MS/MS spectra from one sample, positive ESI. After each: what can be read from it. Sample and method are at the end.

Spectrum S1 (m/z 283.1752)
1. {89.0599, 1.00} (C4H9O2+)
2. {133.0861, 0.37} (C6H13O3+)
3. {177.1126, 0.08} (C8H17O4+)
4. {107.0704, 0.05}
5. {283.1752, 0.04} (C12H27O7+ precursor)
Interpretation: Level 2: Hexaethylene glycol | C12H26O7 | [M+H]+ | OCCOCCOCCOCCOCCOCCO. Belongs to Organic oxygen compounds / Organooxygen compounds. RT = 7.8 min

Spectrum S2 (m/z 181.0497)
1. {137.0599, 1.00} (C8H9O2+ (loss of CO2))
2. {141.0548, 0.83}
3. {123.0442, 0.75} (C7H7O2+ (loss of C2H2O2))
4. {165.0552, 0.70}
5. {109.0649, 0.68} (C7H9O+ (loss of C2O3))
6. {95.0493, 0.68} (C6H7O+ (loss of C3H2O3))
7. {111.0442, 0.56} (C6H7O2+ (loss of C3H2O2))
8. {101.0235, 0.53} (C4H5O3+ (loss of C5H4O))
9. {155.9749, 0.47}
10. {173.0117, 0.46}
11. {132.9589, 0.46}
12. {113.0596, 0.34}
13. {113.9641, 0.34}
14. {81.0702, 0.28} (C6H9+ (loss of C3O4))
Interpretation: Ion formula C9H9O4+; adduct and structure open. RT = 5.5 min

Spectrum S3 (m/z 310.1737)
1. {310.1732, 1.00} (C13H25N3NaO4+ precursor)
2. {202.1077, 0.30} (C9H16NO4+)
3. {143.0946, 0.24}
4. {123.1173, 0.22} (C9H15+)
5. {84.0809, 0.21} (C5H10N+)
6. {81.0703, 0.20} (C6H9+)
7. {102.0917, 0.19} (C5H12NO+)
8. {99.0442, 0.16} (C5H7O2+)
9. {136.0620, 0.06}
10. {260.1118, 0.06}
11. {272.1506, 0.06}
12. {145.0495, 0.05} (C6H9O4+)
13. {184.1334, 0.04} (C10H18NO2+)
14. {122.0760, 0.04}
Interpretation: Likely formula C13H25N3O4 ([M+Na]+, ion C13H25N3NaO4+). Class: Polypeptides. This ion alone may not settle the call. RT = 7.7 min

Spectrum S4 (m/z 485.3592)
1. {485.3591, 1.00} (C26H49N2O6+ precursor)
2. {102.0915, 0.92} (C5H12NO+)
3. {184.1698, 0.39} (C11H22NO+)
4. {84.0810, 0.15} (C5H10N+)
5. {123.1170, 0.10} (C9H15+)
6. {202.1074, 0.09} (C9H16NO4+)
7. {128.1070, 0.09} (C7H14NO+)
8. {302.1958, 0.07} (C15H28NO5+)
9. {385.2701, 0.06} (C20H37N2O5+)
10. {81.0701, 0.05} (C6H9+)
11. {162.0764, 0.04} (C6H12NO4+)
Interpretation: Likely formula C26H48N2O6 ([M+H]+, ion C26H49N2O6+). RT = 7.4 min.
Chance of each structure for C26H48N2O6 [M+H]+: CC1(C)CC(OC(=O)CCC(=O)OC2CC(C)(C)N(CCO)C(C)(C)C2)CC(C)(C)N1CCO (49%); CCON1C(C)(C)CC(OC(=O)CCC(=O)OC2CC(C)(C)N(OCC)C(C)(C)C2)CC1(C)C (5%); something else (46%)

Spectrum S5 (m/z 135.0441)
1. {107.0493, 1.00} (C7H7O+ (loss of CO))
2. {135.0443, 0.46} (C8H7O2+ precursor)
3. {79.0545, 0.16} (C6H7+ (loss of C2O2))
4. {72.9376, 0.12}
5. {90.9479, 0.11}
6. {107.0856, 0.11}
7. {125.9614, 0.11}
8. {108.9583, 0.10}
9. {95.0493, 0.09}
10. {93.0698, 0.08}
11. {132.9646, 0.06}
12. {91.0544, 0.05} (C7H7+ (loss of CO2))
Interpretation: Ion formula C8H7O2+; adduct and structure open. RT = 7.2 min.
Chance of each structure: Mandelic acid, O=C(O)C(O)c1ccccc1 as [M+H-H2O]+ (9%); Phenoxyacetic acid, O=C(O)COc1ccccc1 as [M+H-H2O]+ (5%); 4-hydroxyphenylacetic acid, O=C(O)Cc1ccc(O)cc1 as [M+H-H2O]+ (4%); 2-Coumaranone, O=C1Cc2ccccc2O1 as [M+H]+ (4%); 3-Hydroxyphenylacetic acid, O=C(O)Cc1cccc(O)c1 as [M+H-H2O]+ (3%); something else (75%)

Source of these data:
Species: Solanum lycopersicum
Acquired on: Q Exactive
Extract: moist swab (50% ethanol)
Method: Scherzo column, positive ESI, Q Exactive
Material: Surface
Dataset: Tomato Endophyte Positive Mode
Keywords: Tomato, Endophyte
